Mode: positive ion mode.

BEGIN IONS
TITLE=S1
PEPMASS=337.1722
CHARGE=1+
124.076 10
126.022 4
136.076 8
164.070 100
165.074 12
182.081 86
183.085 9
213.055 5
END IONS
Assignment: No annotation. RT 2.7 min.

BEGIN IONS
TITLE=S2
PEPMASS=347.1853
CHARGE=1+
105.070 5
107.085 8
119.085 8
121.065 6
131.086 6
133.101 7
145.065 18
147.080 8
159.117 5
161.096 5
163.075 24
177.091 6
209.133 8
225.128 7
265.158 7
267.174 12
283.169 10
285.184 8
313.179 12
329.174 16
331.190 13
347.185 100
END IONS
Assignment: Level 4: C20H27O5+. RT 2.6 min.

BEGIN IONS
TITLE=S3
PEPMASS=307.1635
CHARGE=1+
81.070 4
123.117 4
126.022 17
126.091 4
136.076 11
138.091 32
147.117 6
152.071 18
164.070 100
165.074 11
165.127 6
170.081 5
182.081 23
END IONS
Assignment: Fragments: 182.081 C9H12NO3+, 164.070 C9H10NO2+, 138.091 C8H12NO+. Ion formula C16H23N2O4+; adduct and structure open. RT 2.6 min.

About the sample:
Organism: Mus musculus
MS platform: Q-Exactive
Preparation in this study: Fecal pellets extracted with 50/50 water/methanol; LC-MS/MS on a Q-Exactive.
Sample: cage: 1; material: feces; time: collection 6; genotype: LDLR knockout; latitude and longitude as deposited: 32.84 N, 117.26 W; extract: 50/50 water/methanol; medium: high-fat diet; dose: 8 weeks; setting: In chamber; treatment: intermittent hypoxia (IHH)
Title: Mouse Fecal Metabolites
